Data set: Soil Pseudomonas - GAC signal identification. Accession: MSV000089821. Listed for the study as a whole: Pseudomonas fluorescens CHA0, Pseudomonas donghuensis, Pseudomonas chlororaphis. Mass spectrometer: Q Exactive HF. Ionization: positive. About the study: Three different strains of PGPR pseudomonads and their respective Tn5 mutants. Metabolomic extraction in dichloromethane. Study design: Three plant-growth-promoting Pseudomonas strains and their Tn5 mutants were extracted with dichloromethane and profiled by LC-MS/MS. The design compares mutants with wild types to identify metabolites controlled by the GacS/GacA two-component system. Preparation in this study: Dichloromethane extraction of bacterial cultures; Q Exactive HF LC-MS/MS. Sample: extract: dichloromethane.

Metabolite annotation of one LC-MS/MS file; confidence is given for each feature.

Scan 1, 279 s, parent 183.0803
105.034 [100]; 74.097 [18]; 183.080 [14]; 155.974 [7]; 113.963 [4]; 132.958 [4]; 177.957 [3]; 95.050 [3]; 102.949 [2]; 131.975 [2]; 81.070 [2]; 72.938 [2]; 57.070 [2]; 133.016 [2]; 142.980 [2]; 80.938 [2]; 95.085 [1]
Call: C13H10O, seen as [M+H]+; assigned to Benzophenone, O=C(c1ccccc1)c1ccccc1. Likely class: Benzene and substituted derivatives. (p = 0.96).
Chance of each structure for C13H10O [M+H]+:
  Benzophenone, O=C(c1ccccc1)c1ccccc1 96%
  not listed 4%

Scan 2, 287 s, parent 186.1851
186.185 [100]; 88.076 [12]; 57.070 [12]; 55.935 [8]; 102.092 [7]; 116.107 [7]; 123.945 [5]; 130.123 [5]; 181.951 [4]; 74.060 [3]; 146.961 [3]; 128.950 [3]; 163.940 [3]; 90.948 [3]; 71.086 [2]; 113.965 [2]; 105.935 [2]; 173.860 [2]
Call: C11H24NO+; most likely C11H23NO as [M+H]+. No structure assigned. (p = 0.96).
Chance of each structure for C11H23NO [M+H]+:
  undecanamide, CCCCCCCCCCC(N)=O 30%
  not listed 70%

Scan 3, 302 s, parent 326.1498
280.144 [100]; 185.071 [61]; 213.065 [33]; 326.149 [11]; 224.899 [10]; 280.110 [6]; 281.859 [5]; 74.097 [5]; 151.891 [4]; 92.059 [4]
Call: C18H20N3O3+; most likely C18H19N3O3 as [M+H]+. No structure assigned. (p = 0.98).
Chance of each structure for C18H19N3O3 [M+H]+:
  CCC(C)C(NC(=O)c1cc2c(cn1)[nH]c1ccccc12)C(=O)O 5%
  CC(C)CC(NC(=O)c1nccc2c1[nH]c1ccccc12)C(=O)O (in silico) 4%
  CC(C)CC(NC(=O)c1cc2c(cn1)[nH]c1ccccc12)C(=O)O 3%
  not listed 88%

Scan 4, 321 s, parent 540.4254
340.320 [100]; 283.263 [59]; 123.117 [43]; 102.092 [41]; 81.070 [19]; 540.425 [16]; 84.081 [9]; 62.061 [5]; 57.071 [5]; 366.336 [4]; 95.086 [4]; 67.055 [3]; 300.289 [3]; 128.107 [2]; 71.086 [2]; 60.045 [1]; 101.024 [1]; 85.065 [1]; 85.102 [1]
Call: Fragments: 340.320 C21H42NO2+, 283.263 C18H35O2+. Composition C31H58NO6+; not identified further. Likely class: Fatty Acyls. (p = 0.99)

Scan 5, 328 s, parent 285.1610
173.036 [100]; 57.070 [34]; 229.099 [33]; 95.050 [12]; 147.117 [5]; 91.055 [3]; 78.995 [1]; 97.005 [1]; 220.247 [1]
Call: Assigned ions: 229.099 C11H18O3P+, 173.036 C7H10O3P+, 57.070 C4H9+. C15H26O3P+; most likely C15H25O3P as [M+H]+. No structure assigned. Likely class: Benzene and substituted derivatives. (p = 0.98).
Chance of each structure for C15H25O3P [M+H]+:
  (2,4-ditert-butylphenoxy)-methylphosphinic acid, CC(C)(C)c1ccc(OP(C)(=O)O)c(C(C)(C)C)c1 32%
  (2,4-ditert-butylphenyl) methyl hydrogen phosphite, COP(O)Oc1ccc(C(C)(C)C)cc1C(C)(C)C 18%
  not listed 50%

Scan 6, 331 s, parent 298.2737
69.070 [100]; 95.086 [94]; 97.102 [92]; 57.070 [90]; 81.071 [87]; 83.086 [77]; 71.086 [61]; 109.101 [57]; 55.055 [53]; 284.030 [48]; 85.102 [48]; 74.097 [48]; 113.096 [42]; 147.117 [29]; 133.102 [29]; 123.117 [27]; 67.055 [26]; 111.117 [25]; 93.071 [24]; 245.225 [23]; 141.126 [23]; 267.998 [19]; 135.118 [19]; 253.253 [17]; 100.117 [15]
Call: Fragment formulas: 97.102 C7H13+, 95.086 C7H11+, 69.070 C5H9+. Composition C18H36NO2+; not identified further. (p = 1.00)

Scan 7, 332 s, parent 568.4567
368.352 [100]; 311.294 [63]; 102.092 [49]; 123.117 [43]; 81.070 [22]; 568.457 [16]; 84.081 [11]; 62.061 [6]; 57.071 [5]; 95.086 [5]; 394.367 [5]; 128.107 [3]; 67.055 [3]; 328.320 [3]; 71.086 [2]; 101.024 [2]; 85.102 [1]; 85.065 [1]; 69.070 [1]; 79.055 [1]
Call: Composition C33H62NO6+; not identified further. Likely class: Fatty Acyls. (p = 0.99)

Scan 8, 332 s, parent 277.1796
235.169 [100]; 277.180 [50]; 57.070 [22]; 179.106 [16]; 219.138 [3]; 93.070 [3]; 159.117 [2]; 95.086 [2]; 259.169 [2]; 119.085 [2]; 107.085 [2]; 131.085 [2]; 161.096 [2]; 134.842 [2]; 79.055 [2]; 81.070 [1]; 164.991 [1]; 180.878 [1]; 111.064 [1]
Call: Composition C17H25O3+; not identified further. (p = 0.99)

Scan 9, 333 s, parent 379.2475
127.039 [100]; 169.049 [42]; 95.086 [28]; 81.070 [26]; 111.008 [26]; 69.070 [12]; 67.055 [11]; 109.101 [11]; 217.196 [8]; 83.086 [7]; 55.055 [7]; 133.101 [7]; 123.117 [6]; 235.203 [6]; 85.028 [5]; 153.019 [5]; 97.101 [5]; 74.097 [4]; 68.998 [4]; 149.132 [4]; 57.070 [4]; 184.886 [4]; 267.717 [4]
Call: Fragments: 169.049 C8H9O4+, 127.039 C6H7O3+, 95.086 C7H11+, 81.070 C6H9+. Composition C22H35O5+; not identified further. (p = 0.99)

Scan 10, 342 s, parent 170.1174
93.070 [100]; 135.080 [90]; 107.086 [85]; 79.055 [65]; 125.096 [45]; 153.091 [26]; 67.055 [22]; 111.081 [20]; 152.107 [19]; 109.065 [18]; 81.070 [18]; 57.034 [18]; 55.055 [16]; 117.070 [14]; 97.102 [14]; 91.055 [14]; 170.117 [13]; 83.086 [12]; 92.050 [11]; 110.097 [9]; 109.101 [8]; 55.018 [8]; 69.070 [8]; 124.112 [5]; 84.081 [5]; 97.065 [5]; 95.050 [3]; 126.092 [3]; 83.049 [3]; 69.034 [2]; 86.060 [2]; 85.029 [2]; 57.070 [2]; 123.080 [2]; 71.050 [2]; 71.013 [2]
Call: Composition C9H16NO2+; not identified further. (p = 1.00)

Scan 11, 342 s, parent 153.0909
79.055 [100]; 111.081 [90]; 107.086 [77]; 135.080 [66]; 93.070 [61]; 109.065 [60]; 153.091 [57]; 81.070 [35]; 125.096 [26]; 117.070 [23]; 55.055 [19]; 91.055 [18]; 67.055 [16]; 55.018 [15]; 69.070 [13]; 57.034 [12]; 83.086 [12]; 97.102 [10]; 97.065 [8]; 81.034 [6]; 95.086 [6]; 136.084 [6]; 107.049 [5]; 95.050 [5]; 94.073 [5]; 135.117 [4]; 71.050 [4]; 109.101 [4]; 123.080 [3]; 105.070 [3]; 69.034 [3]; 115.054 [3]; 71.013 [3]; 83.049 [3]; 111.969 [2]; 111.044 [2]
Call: Composition C9H13O2+; not identified further. (p = 1.00)

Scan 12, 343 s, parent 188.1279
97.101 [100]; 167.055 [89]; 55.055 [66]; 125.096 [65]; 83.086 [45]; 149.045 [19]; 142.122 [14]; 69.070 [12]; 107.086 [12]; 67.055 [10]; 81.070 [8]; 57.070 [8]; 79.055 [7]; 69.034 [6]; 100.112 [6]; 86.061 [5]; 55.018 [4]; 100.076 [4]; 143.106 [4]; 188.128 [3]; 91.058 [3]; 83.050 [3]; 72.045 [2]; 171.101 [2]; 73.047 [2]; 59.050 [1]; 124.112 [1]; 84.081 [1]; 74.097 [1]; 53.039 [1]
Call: C9H18NO3+; most likely C9H17NO3 as [M+H]+. No structure assigned. (p = 0.91)

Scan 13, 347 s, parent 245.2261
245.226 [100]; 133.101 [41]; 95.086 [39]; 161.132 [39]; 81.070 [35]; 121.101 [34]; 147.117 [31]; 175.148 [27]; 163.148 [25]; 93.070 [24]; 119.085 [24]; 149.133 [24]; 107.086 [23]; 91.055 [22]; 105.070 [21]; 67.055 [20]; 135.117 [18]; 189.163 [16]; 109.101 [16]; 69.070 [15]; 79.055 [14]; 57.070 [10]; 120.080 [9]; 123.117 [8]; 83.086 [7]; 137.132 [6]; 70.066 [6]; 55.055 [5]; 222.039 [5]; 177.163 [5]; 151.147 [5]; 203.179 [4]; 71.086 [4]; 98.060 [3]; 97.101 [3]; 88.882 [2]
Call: Fragment formulas: 161.132 C12H17+, 133.101 C10H13+, 95.086 C7H11+, 81.070 C6H9+. Formula only (level 4): ion C18H29+; adduct uncertain.

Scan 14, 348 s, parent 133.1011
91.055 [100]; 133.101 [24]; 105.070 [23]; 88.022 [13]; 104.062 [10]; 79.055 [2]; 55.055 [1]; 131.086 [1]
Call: Composition C10H13+; not identified further. Possibly formed in the source. (p = 0.99)

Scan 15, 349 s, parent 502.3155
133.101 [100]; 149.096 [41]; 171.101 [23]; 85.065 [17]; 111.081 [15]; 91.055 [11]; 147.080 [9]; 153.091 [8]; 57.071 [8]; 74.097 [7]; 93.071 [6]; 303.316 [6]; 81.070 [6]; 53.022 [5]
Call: Composition C29H44NO6+; not identified further. Likely class: Benzene and substituted derivatives. (p = 1.00)

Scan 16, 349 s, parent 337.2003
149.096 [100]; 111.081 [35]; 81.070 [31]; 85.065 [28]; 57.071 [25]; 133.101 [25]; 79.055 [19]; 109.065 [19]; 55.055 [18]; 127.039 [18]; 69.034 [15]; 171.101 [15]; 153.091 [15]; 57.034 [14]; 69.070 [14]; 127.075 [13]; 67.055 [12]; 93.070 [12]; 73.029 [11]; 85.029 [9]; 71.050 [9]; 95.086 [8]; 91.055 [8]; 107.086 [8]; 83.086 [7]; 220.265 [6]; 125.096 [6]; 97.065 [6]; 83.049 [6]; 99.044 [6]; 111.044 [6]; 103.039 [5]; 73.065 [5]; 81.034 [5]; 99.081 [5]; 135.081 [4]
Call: Main product ions: 149.096 C10H13O+, 133.101 C10H13+, 111.081 C7H11O+, 85.065 C5H9O+, 81.070 C6H9+, 57.071 C4H9+. C19H29O5+; most likely C19H28O5 as [M+H]+. No structure assigned. (p = 0.93)

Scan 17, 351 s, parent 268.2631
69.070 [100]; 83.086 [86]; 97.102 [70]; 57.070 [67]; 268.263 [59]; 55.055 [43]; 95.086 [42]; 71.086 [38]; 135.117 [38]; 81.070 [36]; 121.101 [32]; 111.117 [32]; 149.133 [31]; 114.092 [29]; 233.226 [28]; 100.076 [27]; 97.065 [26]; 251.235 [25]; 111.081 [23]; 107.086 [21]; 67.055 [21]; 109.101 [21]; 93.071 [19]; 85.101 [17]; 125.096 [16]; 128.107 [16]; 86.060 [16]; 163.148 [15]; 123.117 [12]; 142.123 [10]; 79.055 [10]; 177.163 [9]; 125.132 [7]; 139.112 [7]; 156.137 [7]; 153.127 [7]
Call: Fragment formulas: 83.086 C6H11+, 69.070 C5H9+. Composition C17H34NO+; not identified further. Likely class: Fatty Acyls. (p = 1.00)

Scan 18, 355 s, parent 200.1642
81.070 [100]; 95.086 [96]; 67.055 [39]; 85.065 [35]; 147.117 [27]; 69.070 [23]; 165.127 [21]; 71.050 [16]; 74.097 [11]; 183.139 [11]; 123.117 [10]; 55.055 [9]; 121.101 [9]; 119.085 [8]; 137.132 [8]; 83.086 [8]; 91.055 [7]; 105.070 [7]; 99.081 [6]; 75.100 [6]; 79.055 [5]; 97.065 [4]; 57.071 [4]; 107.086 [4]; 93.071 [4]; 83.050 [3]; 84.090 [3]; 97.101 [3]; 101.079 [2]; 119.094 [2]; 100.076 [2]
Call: Main product ions: 95.086 C7H11+, 85.065 C5H9O+, 81.070 C6H9+, 67.055 C5H7+. Composition C11H22NO2+; not identified further. (p = 0.99)
